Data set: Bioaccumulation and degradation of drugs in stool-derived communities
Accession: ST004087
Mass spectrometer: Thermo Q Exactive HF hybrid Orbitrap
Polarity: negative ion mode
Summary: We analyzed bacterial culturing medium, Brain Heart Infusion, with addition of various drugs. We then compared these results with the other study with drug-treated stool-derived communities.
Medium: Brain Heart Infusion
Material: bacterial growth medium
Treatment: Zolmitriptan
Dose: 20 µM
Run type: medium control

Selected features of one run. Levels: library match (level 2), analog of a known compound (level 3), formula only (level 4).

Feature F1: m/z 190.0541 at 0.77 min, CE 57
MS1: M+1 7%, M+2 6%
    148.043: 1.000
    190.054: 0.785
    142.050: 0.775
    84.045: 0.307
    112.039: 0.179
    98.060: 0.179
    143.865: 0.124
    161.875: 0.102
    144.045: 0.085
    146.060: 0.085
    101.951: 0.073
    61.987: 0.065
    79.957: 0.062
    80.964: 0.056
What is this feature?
N-acetyl-dl-methionine, C7H13NO3S, [M-H]-, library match (level 2). SMILES CSCCC(N=C(C)O)C(=O)O. Class: Carboxylic acids and derivatives.
Peak formulas, by exact mass: 190.054 C7H12NO3S- (precursor) | 148.043 C5H10NO2S- | 142.050 C6H8NO3- | 112.039 C5H6NO2- | 98.060 C5H8NO- | 84.045 C4H6NO-

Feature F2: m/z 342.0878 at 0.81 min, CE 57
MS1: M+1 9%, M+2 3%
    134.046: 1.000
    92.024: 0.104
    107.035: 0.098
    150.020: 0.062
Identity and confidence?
The ion is C12H16N5O5S-.
Peak formulas, by exact mass: 150.020 C7H4NO3- | 92.024 C4H2N3-
Ranked candidates for C11H15N5O3S [M+HCOO]-: 22% 5'-methylthioadenosine, CSCC1OC(n2cnc3c(N)ncnc32)C(O)C1O | 78% none of these

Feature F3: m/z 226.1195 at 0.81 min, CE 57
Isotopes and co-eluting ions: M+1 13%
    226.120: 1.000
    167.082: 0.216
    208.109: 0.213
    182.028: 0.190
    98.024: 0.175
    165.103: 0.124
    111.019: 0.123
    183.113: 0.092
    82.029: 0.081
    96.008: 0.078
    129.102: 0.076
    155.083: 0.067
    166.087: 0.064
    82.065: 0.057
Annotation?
C10H16N3O3-; most likely C10H17N3O3 as [M-H]-. No structure assigned.
Peak formulas, by exact mass: 226.120 C10H16N3O3- (precursor) | 208.109 C10H14N3O2- | 183.113 C9H15N2O2- | 167.082 C8H11N2O2- | 166.087 C9H12NO2- | 165.103 C9H13N2O- | 155.083 C7H11N2O2- | 129.102 C6H13N2O- | 111.019 C4H3N2O2- | 98.024 C4H4NO2- | 96.008 C4H2NO2- | 82.065 C5H8N- | 82.029 C4H4NO-
Ranked candidates for C10H17N3O3 [M-H]-: 44% CC(C)CC1NC(=O)C(CC(N)=O)NC1=O | 21% Cordycedipeptide A, CCC(C)C1NC(=O)C(CC(N)=O)NC1=O | 35% none of these

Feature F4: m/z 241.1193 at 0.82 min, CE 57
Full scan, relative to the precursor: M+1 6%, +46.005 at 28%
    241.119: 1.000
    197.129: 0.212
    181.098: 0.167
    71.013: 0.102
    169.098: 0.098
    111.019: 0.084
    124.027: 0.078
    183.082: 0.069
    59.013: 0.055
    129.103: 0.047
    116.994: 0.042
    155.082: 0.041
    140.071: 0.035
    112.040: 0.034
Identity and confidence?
The ion is C11H17N2O4-.
Peak formulas, by exact mass: 241.119 C11H17N2O4- (precursor) | 197.129 C10H17N2O2- | 181.098 C9H13N2O2- | 169.098 C8H13N2O2- | 155.082 C7H11N2O2- | 140.071 C7H10NO2- | 129.103 C6H13N2O- | 116.994 C2HN2O4- | 112.040 C5H6NO2- | 111.019 C4H3N2O2- | 71.013 C3H3O2- | 59.013 C2H3O2-

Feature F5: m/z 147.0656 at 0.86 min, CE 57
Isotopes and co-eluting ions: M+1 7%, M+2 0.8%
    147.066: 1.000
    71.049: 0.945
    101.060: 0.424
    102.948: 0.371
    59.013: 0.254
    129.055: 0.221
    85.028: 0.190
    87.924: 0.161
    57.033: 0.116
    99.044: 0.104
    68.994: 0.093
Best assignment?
The ion is C6H11O4-.
Peak formulas, by exact mass: 147.066 C6H11O4- (precursor) | 129.055 C6H9O3- | 101.060 C5H9O2- | 99.044 C5H7O2- | 85.028 C4H5O2- | 71.049 C4H7O- | 59.013 C2H3O2- | 57.033 C3H5O-

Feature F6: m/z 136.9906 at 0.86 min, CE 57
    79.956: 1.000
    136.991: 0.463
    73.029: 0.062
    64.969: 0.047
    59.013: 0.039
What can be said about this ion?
C3H5O4S-; most likely C3H6O4S as [M-H]-. No structure assigned.
Peak formulas, by exact mass: 136.991 C3H5O4S- (precursor) | 73.029 C3H5O2- | 64.969 HO2S-
Ranked candidates for C3H6O4S [M-H]-: 12% 2-oxopropane-1-sulfonic acid, CC(=O)CS(=O)(=O)O | 4% oxiran-2-ylmethanesulfonic acid, O=S(=O)(O)CC1CO1 | 84% none of these

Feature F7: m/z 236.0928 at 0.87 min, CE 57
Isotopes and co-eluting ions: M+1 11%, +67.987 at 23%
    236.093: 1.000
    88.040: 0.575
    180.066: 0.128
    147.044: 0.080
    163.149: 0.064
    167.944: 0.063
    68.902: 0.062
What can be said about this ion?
C12H14NO4-; most likely C12H15NO4 as [M-H]-. No structure assigned.
Peak formulas, by exact mass: 236.093 C12H14NO4- (precursor) | 180.066 C9H10NO3- | 147.044 C9H7O2- | 88.040 C3H6NO2-

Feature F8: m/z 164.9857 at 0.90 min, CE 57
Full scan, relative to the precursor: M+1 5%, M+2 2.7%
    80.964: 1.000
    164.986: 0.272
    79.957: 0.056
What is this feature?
C4H5O5S-; most likely C4H6O5S as [M-H]-. No structure assigned.
Peak formulas, by exact mass: 164.986 C4H5O5S- (precursor) | 80.964 HO3S-
Ranked candidates for C4H6O5S [M-H]-: 20% 5-oxooxolane-3-sulfonic acid, O=C1CC(S(=O)(=O)O)CO1 | 10% 5-oxooxolane-2-sulfonic acid, O=C1CCC(S(=O)(=O)O)O1 | 4% 2-oxooxolane-3-sulfonic acid, O=C1OCCC1S(=O)(=O)O | 66% none of these

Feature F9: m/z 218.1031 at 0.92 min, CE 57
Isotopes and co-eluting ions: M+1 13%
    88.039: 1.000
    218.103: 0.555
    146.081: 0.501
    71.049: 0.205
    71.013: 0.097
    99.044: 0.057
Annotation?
Level 2: pantothenic acid | C9H17NO5 | [M-H]- | CC(C)(CO)C(O)C(=O)NCCC(=O)O. Compound class: Organic oxygen compounds / Organooxygen compounds.
Peak formulas, by exact mass: 218.103 C9H16NO5- (precursor) | 146.081 C6H12NO3- from *NC(=O)C(O)C(C)(C)CO | 99.044 C5H7O2- | 88.039 C3H6NO2- | 71.049 C4H7O- from *C(C)(C)CO | 71.013 C3H3O2-

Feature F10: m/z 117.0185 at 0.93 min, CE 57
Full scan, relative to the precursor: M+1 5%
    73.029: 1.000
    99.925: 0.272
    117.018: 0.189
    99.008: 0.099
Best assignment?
The ion is C4H5O4-.
Peak formulas, by exact mass: 117.018 C4H5O4- (precursor) | 99.008 C4H3O3- | 73.029 C3H5O2-

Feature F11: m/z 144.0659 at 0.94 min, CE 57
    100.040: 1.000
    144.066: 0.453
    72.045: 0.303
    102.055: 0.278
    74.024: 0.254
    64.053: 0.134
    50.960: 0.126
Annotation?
C6H10NO3-; most likely C6H11NO3 as [M-H]-. No structure assigned. Likely class: Carboxylic acids and derivatives.
Peak formulas, by exact mass: 144.066 C6H10NO3- (precursor) | 102.055 C4H8NO2- | 100.040 C4H6NO2- | 74.024 C2H4NO2- | 72.045 C3H6NO-

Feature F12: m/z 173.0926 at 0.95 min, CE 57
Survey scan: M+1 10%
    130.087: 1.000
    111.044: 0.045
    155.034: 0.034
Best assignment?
C7H13N2O3-; most likely C7H14N2O3 as [M-H]-. No structure assigned.
Peak formulas, by exact mass: 130.087 C6H12NO2- | 111.044 C6H7O2-

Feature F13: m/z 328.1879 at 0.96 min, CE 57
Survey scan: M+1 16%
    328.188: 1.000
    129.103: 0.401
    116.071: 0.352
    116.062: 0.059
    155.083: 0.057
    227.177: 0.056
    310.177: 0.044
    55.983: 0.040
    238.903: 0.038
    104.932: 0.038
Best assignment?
The ion is C15H26N3O5-.
Peak formulas, by exact mass: 328.188 C15H26N3O5- (precursor) | 310.177 C15H24N3O4- | 227.177 C12H23N2O2- | 155.083 C7H11N2O2- | 129.103 C6H13N2O- | 116.071 C5H10NO2-

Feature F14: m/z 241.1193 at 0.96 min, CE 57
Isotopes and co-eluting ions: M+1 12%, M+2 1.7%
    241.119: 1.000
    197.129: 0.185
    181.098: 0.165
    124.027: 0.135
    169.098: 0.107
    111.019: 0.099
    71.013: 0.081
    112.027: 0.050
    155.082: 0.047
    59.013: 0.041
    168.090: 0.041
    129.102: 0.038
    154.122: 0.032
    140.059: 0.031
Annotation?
The ion is C11H17N2O4-.
Peak formulas, by exact mass: 241.119 C11H17N2O4- (precursor) | 197.129 C10H17N2O2- | 181.098 C9H13N2O2- | 169.098 C8H13N2O2- | 155.082 C7H11N2O2- | 154.122 C9H16NO- | 129.102 C6H13N2O- | 111.019 C4H3N2O2- | 71.013 C3H3O2- | 59.013 C2H3O2-

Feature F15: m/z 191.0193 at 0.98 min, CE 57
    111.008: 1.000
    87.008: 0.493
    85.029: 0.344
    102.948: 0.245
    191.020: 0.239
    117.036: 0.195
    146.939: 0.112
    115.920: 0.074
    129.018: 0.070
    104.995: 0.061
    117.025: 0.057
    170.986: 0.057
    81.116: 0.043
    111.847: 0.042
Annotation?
Putatively Citric acid (C6H8O7, [M-H]-): O=C(O)CC(O)(CC(=O)O)C(=O)O.
Peak formulas, by exact mass: 191.020 C6H7O7- (precursor) | 129.018 C5H5O4- | 111.008 C5H3O3- | 87.008 C3H3O3- | 85.029 C4H5O2-

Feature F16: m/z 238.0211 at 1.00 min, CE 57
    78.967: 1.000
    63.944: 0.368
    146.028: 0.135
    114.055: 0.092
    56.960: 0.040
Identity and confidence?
C7H12NO4S2-; most likely C7H13NO4S2 as [M-H]-. No structure assigned.
Peak formulas, by exact mass: 146.028 C5H8NO2S- | 114.055 C5H8NO2- | 78.967 CH3S2-
Ranked candidates for C7H13NO4S2 [M-H]-: 8% CSSCC(NC(=O)C(C)O)C(=O)O (in silico) | 7% CSSCC(NC(C)C(=O)O)C(=O)O (in silico) | 85% none of these

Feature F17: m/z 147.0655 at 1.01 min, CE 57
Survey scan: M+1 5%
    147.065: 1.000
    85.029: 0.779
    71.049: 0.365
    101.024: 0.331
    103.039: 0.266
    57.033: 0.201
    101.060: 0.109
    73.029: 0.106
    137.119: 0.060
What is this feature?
The ion is C6H11O4-.
Peak formulas, by exact mass: 147.065 C6H11O4- (precursor) | 103.039 C4H7O3- | 101.060 C5H9O2- | 101.024 C4H5O3- | 85.029 C4H5O2- | 73.029 C3H5O2- | 71.049 C4H7O- | 57.033 C3H5O-

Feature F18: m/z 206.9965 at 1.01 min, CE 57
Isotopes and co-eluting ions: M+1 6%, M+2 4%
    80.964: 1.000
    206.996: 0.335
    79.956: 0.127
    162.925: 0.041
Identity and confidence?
C6H7O6S-; most likely C6H8O6S as [M-H]-. No structure assigned.
Peak formulas, by exact mass: 206.996 C6H7O6S- (precursor) | 80.964 HO3S-
Ranked candidates for C6H8O6S [M-H]-: 10% 2-(2,5-dioxooxolan-3-yl)ethanesulfonic acid, O=C1CC(CCS(=O)(=O)O)C(=O)O1 | 6% hydroxy-[5-(hydroxymethyl)furan-2-yl]methanesulfonic acid, O=S(=O)(O)C(O)c1ccc(CO)o1 | 84% none of these

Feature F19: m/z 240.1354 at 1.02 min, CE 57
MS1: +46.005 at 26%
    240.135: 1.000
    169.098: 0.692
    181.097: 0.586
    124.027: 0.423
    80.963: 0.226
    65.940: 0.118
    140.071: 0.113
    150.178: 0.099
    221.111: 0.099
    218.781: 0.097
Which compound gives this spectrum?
C11H18N3O3-; most likely C11H19N3O3 as [M-H]-. No structure assigned. Likely class: Carboxylic acids and derivatives.
Peak formulas, by exact mass: 240.135 C11H18N3O3- (precursor) | 181.097 C9H13N2O2- | 169.098 C8H13N2O2- | 140.071 C7H10NO2-
Ranked candidates for C11H19N3O3 [M-H]-: 52% CC(C)CC1NC(=O)C(CCC(N)=O)NC1=O | 3% 3-(5-butan-2-yl-3,6-dioxopiperazin-2-yl)propanamide, CCC(C)C1NC(=O)C(CCC(N)=O)NC1=O (in silico) | 45% none of these

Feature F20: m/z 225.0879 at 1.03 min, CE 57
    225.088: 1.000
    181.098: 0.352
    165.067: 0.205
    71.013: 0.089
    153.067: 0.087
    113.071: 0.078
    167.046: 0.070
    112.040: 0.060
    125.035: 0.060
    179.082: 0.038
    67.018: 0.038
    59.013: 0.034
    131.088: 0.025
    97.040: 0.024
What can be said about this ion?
The ion is C10H13N2O4-. Likely class: Carboxylic acids and derivatives.
Peak formulas, by exact mass: 225.088 C10H13N2O4- (precursor) | 181.098 C9H13N2O2- | 179.082 C9H11N2O2- | 167.046 C7H7N2O3- | 165.067 C8H9N2O2- | 153.067 C7H9N2O2- | 125.035 C5H5N2O2- | 113.071 C5H9N2O- | 112.040 C5H6NO2- | 97.040 C4H5N2O- | 71.013 C3H3O2- | 67.018 C4H3O- | 59.013 C2H3O2-
